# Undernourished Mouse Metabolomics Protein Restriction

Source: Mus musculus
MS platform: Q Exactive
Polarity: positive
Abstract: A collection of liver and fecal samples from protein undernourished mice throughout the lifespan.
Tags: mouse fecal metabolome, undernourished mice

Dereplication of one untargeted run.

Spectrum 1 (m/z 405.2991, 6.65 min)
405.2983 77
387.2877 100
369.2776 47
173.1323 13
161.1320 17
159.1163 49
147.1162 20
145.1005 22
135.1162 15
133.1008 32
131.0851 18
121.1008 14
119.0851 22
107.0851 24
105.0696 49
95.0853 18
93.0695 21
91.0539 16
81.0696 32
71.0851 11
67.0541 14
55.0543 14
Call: COC(=O)CCC(C)C1CCC2C3CC(=O)C4CC(O)CCC4(C)C3CCC12C or a close isomer (C25H40O4, [M+H]+). Likely class: Steroids and steroid derivatives.
Candidates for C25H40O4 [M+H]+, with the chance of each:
- 0.18 COC(=O)CCC(C)C1CCC2C3CC(=O)C4CC(O)CCC4(C)C3CCC12C
- 0.11 COC(=O)CCC(C)C1CCC2C3C(=O)CC4CC(O)CCC4(C)C3CCC12C
- 0.06 COC(=O)CCC(C)C1CCC2C3CCC4CC(O)CCC4(C)C34OC4CC12C
- 0.03 COC(=O)CCC(C)C1CCC2C3CCC4COC(=O)CCC4(C)C3CCC12C
- 0.03 COC(=O)CCC(C)C1CCC2C3CCC4CC(=O)CCC4(C)C3CC(O)C12C
- 0.59 not listed
Fragment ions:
- 405.2983 precursor
- 387.2877 C25H39O3+ (H2O lost)
- 369.2776 C25H37O2+ (2 H2O lost)
- 173.1323 C13H17+
- 161.1320 C12H17+
- 159.1163 C12H15+
- 147.1162 C11H15+
- 145.1005 C11H13+
- 135.1162 C10H15+
- 133.1008 C10H13+
- 131.0851 C10H11+
- 121.1008 C9H13+
- 119.0851 C9H11+
- 107.0851 C8H11+
- 105.0696 C8H9+
- 95.0853 C7H11+
- 93.0695 C7H9+
- 91.0539 C7H7+
- 81.0696 C6H9+
- 71.0851 C5H11+
- 67.0541 C5H7+
- 55.0543 C4H7+

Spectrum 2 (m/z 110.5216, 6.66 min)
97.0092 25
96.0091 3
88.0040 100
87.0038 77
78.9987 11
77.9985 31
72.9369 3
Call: No confident match or formula.

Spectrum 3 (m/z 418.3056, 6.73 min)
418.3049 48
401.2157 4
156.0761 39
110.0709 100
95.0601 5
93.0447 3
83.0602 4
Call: C24H40N3O3+; most likely C24H39N3O3 as [M+H]+. No structure assigned. Likely class: Carboxylic acids and derivatives.
Fragment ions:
- 418.3049 precursor
- 156.0761 C6H10N3O2+
- 110.0709 C5H8N3+
- 95.0601 C5H7N2+
- 83.0602 C4H7N2+

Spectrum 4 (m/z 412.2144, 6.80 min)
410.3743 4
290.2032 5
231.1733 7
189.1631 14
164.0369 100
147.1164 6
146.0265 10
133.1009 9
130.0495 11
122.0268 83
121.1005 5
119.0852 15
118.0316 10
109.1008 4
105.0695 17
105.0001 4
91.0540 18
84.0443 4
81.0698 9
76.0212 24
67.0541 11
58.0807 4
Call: C21H34NO5S+; most likely C21H33NO5S as [M+H]+. No structure assigned. Likely class: Carboxylic acids and derivatives.
Candidates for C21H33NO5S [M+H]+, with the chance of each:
- 0.14 CCCCCCCC=CC=CC=CC(CC(=O)O)SCC(NC(C)=O)C(=O)O (in silico)
- 0.03 CCCCCC=CC=CC=CC(CCCC(=O)O)SCC(NC(C)=O)C(=O)O (in silico)
- 0.83 not listed
Fragment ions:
- 231.1733 C16H23O+
- 189.1631 C14H21+
- 164.0369 C5H10NO3S+
- 147.1164 C11H15+
- 146.0265 C5H8NO2S+
- 133.1009 C10H13+
- 130.0495 C5H8NO3+
- 122.0268 C3H8NO2S+
- 121.1005 C9H13+
- 119.0852 C9H11+
- 118.0316 C4H8NOS+
- 109.1008 C8H13+
- 105.0695 C8H9+
- 105.0001 C3H5O2S+
- 91.0540 C7H7+
- 84.0443 C4H6NO+
- 81.0698 C6H9+
- 76.0212 C2H6NS+
- 67.0541 C5H7+

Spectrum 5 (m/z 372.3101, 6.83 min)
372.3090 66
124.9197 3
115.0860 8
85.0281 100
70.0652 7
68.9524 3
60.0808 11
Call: The ion is C21H42NO4+. Likely class: Fatty Acyls.
Fragment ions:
- 372.3090 precursor
- 85.0281 C4H5O2+
- 70.0652 C4H8N+
- 60.0808 C3H10N+

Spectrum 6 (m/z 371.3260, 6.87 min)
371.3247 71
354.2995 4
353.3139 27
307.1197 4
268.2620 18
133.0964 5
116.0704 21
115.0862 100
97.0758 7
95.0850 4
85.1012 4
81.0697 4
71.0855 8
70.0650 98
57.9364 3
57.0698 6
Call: Formula C21H42N2O3, ion [M+H]+. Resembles Ornithine-C16:0 (C(CCCN)(NC(=O)CCCCCCCCCCCCCCC)C(=O)O) but not peak for peak; possibly an isomer. Chain isomers are possible.
Fragment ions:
- 371.3247 precursor
- 133.0964 C5H13N2O2+
- 116.0704 C5H10NO2+
- 115.0862 C5H11N2O+
- 97.0758 C5H9N2+
- 95.0850 C7H11+
- 85.1012 C6H13+
- 81.0697 C6H9+
- 71.0855 C5H11+
- 70.0650 C4H8N+
- 57.0698 C4H9+

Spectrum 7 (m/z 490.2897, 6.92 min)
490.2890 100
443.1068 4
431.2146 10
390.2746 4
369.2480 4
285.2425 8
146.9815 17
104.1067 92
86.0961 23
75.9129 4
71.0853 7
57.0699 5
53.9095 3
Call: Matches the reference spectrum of LPC 14:0: C22H46NO7P, ion [M+Na]+. Class: lysophosphatidylcholine.
Fragment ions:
- 490.2890 precursor
- 431.2146 C19H37NaO7P+ (C3H9N lost)
- 285.2425 C17H33O3+
- 146.9815 C2H5NaO4P+
- 104.1067 C5H14NO+
- 86.0961 C5H12N+

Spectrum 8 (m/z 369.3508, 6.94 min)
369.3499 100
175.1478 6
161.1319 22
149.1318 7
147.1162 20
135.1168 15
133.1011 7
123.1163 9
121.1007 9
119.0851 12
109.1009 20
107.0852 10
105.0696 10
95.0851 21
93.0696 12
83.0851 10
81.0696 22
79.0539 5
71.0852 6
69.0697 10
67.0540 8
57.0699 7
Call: The ion is C27H45+. Likely class: Steroids and steroid derivatives.
Fragment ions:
- 369.3499 precursor
- 175.1478 C13H19+
- 161.1319 C12H17+
- 149.1318 C11H17+
- 147.1162 C11H15+
- 135.1168 C10H15+
- 133.1011 C10H13+
- 123.1163 C9H15+
- 121.1007 C9H13+
- 119.0851 C9H11+
- 109.1009 C8H13+
- 107.0852 C8H11+
- 105.0696 C8H9+
- 95.0851 C7H11+
- 93.0696 C7H9+
- 83.0851 C6H11+
- 81.0696 C6H9+
- 79.0539 C6H7+
- 71.0852 C5H11+
- 69.0697 C5H9+
- 67.0540 C5H7+
- 57.0699 C4H9+

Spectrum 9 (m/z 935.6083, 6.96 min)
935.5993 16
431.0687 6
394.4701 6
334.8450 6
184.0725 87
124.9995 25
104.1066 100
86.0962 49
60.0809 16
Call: The ion is C44H93N2O14P2+. Likely class: Glycerophospholipids.
Fragment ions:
- 935.5993 precursor
- 184.0725 C5H15NO4P+
- 124.9995 C2H6O4P+
- 104.1066 C5H14NO+
- 86.0962 C5H12N+
- 60.0809 C3H10N+

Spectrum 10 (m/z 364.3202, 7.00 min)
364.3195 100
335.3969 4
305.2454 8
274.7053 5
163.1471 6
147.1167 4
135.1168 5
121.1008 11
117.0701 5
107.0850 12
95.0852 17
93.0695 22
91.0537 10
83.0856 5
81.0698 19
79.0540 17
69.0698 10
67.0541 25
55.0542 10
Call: C23H42NO2+; most likely C23H42NO2 as [M]+. No structure assigned. Likely class: Organonitrogen compounds.
Fragment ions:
- 364.3195 precursor
- 163.1471 C12H19+
- 147.1167 C11H15+
- 135.1168 C10H15+
- 121.1008 C9H13+
- 117.0701 C9H9+
- 107.0850 C8H11+
- 95.0852 C7H11+
- 93.0695 C7H9+
- 91.0537 C7H7+
- 83.0856 C6H11+
- 81.0698 C6H9+
- 79.0540 C6H7+
- 69.0698 C5H9+
- 67.0541 C5H7+
- 55.0542 C4H7+

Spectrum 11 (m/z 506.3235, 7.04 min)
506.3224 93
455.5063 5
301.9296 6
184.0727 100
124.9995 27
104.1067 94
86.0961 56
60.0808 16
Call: Level 3: LPC 17:2 | C25H48NO7P | [M+H]+.
Fragment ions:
- 506.3224 precursor
- 184.0727 C5H15NO4P+
- 124.9995 C2H6O4P+
- 104.1067 C5H14NO+
- 86.0961 C5H12N+
- 60.0808 C3H10N+

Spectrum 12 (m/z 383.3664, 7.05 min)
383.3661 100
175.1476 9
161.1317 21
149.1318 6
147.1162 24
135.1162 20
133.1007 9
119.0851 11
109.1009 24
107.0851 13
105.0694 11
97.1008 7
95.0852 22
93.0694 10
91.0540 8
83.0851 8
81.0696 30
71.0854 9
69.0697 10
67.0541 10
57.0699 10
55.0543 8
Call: The ion is C28H47+. Likely class: Steroids and steroid derivatives.
Fragment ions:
- 383.3661 precursor
- 175.1476 C13H19+
- 161.1317 C12H17+
- 149.1318 C11H17+
- 147.1162 C11H15+
- 135.1162 C10H15+
- 133.1007 C10H13+
- 119.0851 C9H11+
- 109.1009 C8H13+
- 107.0851 C8H11+
- 105.0694 C8H9+
- 97.1008 C7H13+
- 95.0852 C7H11+
- 93.0694 C7H9+
- 91.0540 C7H7+
- 83.0851 C6H11+
- 81.0696 C6H9+
- 71.0854 C5H11+
- 69.0697 C5H9+
- 67.0541 C5H7+
- 57.0699 C4H9+
- 55.0543 C4H7+

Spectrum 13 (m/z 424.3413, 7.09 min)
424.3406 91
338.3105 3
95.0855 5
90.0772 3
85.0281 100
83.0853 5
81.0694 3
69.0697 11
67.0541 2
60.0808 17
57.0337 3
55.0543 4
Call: The ion is C25H46NO4+. Likely class: Fatty Acyls.
Fragment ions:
- 424.3406 precursor
- 95.0855 C7H11+
- 85.0281 C4H5O2+
- 83.0853 C6H11+
- 69.0697 C5H9+
- 60.0808 C3H10N+

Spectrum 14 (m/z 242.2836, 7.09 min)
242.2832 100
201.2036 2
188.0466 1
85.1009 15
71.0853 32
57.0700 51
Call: The ion is C16H36N+. Likely class: Organonitrogen compounds.
Fragment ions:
- 242.2832 precursor
- 85.1009 C6H13+
- 71.0853 C5H11+
- 57.0700 C4H9+

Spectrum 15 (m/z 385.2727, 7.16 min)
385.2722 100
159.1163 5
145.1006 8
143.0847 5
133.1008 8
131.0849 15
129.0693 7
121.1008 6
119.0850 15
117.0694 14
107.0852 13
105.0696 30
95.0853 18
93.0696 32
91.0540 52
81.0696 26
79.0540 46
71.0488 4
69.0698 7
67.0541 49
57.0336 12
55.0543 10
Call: The ion is C25H37O3+.
Fragment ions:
- 385.2722 precursor
- 159.1163 C12H15+
- 145.1006 C11H13+
- 143.0847 C11H11+
- 133.1008 C10H13+
- 131.0849 C10H11+
- 129.0693 C10H9+
- 121.1008 C9H13+
- 119.0850 C9H11+
- 117.0694 C9H9+
- 107.0852 C8H11+
- 105.0696 C8H9+
- 95.0853 C7H11+
- 93.0696 C7H9+
- 91.0540 C7H7+
- 81.0696 C6H9+
- 79.0540 C6H7+
- 71.0488 C4H7O+
- 69.0698 C5H9+
- 67.0541 C5H7+
- 57.0336 C3H5O+
- 55.0543 C4H7+

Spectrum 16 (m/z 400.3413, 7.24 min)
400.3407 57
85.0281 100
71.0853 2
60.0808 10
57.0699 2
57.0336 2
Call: The ion is C23H46NO4+. Likely class: Fatty Acyls.
Fragment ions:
- 400.3407 precursor
- 85.0281 C4H5O2+
- 60.0808 C3H10N+

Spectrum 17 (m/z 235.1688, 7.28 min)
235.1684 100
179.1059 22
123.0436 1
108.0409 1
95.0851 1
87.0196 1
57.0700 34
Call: The ion is C15H23O2+.
Fragment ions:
- 235.1684 precursor
- 179.1059 C11H15O2+ (C4H8 lost)
- 57.0700 C4H9+

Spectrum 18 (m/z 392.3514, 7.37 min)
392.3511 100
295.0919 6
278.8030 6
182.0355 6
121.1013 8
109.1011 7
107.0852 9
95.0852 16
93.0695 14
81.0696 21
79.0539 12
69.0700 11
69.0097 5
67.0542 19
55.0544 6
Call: Best ion formula, uncertain: C25H46NO2+.
Fragment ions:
- 392.3511 precursor
- 121.1013 C9H13+
- 109.1011 C8H13+
- 107.0852 C8H11+
- 95.0852 C7H11+
- 93.0695 C7H9+
- 81.0696 C6H9+
- 79.0539 C6H7+
- 69.0700 C5H9+
- 67.0542 C5H7+
- 55.0544 C4H7+

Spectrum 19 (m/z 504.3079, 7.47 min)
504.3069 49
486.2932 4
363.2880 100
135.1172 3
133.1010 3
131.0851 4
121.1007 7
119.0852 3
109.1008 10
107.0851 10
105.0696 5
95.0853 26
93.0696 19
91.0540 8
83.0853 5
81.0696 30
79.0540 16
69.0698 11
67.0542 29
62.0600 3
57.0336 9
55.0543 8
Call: lysophosphatidylethanolamine; LPE 20:3; C25H46NO7P; [M+H]+.
Fragment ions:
- 504.3069 precursor
- 363.2880 C23H39O3+
- 131.0851 C10H11+
- 121.1007 C9H13+
- 109.1008 C8H13+
- 107.0851 C8H11+
- 105.0696 C8H9+
- 95.0853 C7H11+
- 93.0696 C7H9+
- 91.0540 C7H7+
- 83.0853 C6H11+
- 81.0696 C6H9+
- 79.0540 C6H7+
- 69.0698 C5H9+
- 67.0542 C5H7+
- 57.0336 C3H5O+
- 55.0543 C4H7+

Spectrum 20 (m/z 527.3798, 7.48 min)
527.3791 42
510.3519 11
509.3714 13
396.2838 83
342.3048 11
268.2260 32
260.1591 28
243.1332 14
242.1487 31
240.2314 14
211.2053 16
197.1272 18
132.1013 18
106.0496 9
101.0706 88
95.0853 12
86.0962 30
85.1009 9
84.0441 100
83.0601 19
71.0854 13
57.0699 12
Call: C27H51N4O6+; most likely C27H50N4O6 as [M+H]+. No structure assigned. Likely class: Carboxylic acids and derivatives.
Fragment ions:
- 527.3791 precursor
- 510.3519 C27H48N3O6+ (NH3 lost)
- 396.2838 C21H38N3O4+
- 268.2260 C16H30NO2+
- 260.1591 C11H22N3O4+
- 243.1332 C11H19N2O4+
- 242.1487 C11H20N3O3+
- 240.2314 C15H30NO+
- 211.2053 C14H27O+
- 197.1272 C10H17N2O2+
- 132.1013 C6H14NO2+
- 106.0496 C3H8NO3+
- 101.0706 C4H9N2O+
- 95.0853 C7H11+
- 86.0962 C5H12N+
- 85.1009 C6H13+
- 84.0441 C4H6NO+
- 83.0601 C4H7N2+
- 71.0854 C5H11+
- 57.0699 C4H9+

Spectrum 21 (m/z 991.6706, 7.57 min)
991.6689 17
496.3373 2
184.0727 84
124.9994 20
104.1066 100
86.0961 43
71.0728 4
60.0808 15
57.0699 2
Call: The ion is C48H101N2O14P2+. Likely class: Glycerophospholipids.
Fragment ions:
- 991.6689 precursor
- 184.0727 C5H15NO4P+
- 124.9994 C2H6O4P+
- 104.1066 C5H14NO+
- 86.0961 C5H12N+
- 60.0808 C3H10N+

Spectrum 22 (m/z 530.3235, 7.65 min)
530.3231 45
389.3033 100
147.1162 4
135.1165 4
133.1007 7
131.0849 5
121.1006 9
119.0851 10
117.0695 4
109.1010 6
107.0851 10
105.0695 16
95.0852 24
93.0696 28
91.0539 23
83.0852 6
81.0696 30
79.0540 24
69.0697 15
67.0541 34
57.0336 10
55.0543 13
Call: Fragments are those of a lysophosphatidylethanolamine. Mass fits LPE 22:4, C27H48NO7P, as [M+H]+. The chain is known only by its carbons and double bonds.
Fragment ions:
- 530.3231 precursor
- 389.3033 C25H41O3+
- 135.1165 C10H15+
- 133.1007 C10H13+
- 131.0849 C10H11+
- 121.1006 C9H13+
- 119.0851 C9H11+
- 117.0695 C9H9+
- 109.1010 C8H13+
- 107.0851 C8H11+
- 105.0695 C8H9+
- 95.0852 C7H11+
- 93.0696 C7H9+
- 91.0539 C7H7+
- 83.0852 C6H11+
- 81.0696 C6H9+
- 79.0540 C6H7+
- 69.0697 C5H9+
- 67.0541 C5H7+
- 57.0336 C3H5O+
- 55.0543 C4H7+

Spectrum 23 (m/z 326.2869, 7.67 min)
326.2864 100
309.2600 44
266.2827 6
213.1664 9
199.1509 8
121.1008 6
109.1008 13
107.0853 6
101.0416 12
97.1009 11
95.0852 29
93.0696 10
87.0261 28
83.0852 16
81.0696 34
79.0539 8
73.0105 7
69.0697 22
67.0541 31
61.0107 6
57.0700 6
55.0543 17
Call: C20H40NS+; most likely C20H39NS as [M+H]+. No structure assigned.
Candidates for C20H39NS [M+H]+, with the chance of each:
- 0.16 CCCCCCCCC=CCCCCCCCC1NCCS1 (in silico)
- 0.84 not listed
Fragment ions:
- 326.2864 precursor
- 309.2600 C20H37S+ (NH3 lost)
- 266.2827 C18H36N+ (C2H4S lost)
- 213.1664 C13H25S+
- 199.1509 C12H23S+
- 121.1008 C9H13+
- 109.1008 C8H13+
- 107.0853 C8H11+
- 101.0416 C5H9S+
- 97.1009 C7H13+
- 95.0852 C7H11+
- 93.0696 C7H9+
- 87.0261 C4H7S+
- 83.0852 C6H11+
- 81.0696 C6H9+
- 79.0539 C6H7+
- 73.0105 C3H5S+
- 69.0697 C5H9+
- 67.0541 C5H7+
- 61.0107 C2H5S+
- 57.0700 C4H9+
- 55.0543 C4H7+

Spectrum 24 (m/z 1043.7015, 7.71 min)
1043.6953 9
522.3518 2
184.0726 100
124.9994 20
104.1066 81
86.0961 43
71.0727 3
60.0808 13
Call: The ion is C52H105N2O14P2+. Likely class: Glycerophospholipids.
Fragment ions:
- 1043.6953 precursor
- 184.0726 C5H15NO4P+
- 124.9994 C2H6O4P+
- 104.1066 C5H14NO+
- 86.0961 C5H12N+
- 60.0808 C3H10N+

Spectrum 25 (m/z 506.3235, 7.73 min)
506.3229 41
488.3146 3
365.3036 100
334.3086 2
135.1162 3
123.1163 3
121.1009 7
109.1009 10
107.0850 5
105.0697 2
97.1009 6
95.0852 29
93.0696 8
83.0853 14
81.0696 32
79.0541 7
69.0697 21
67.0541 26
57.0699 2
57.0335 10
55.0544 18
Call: Level 3: LPE 20:2 | C25H48NO7P | [M+H]+. The chain is known only by its carbons and double bonds.
Fragment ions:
- 506.3229 precursor
- 365.3036 C23H41O3+
- 121.1009 C9H13+
- 109.1009 C8H13+
- 107.0850 C8H11+
- 97.1009 C7H13+
- 95.0852 C7H11+
- 93.0696 C7H9+
- 83.0853 C6H11+
- 81.0696 C6H9+
- 79.0541 C6H7+
- 69.0697 C5H9+
- 67.0541 C5H7+
- 57.0335 C3H5O+
- 55.0544 C4H7+
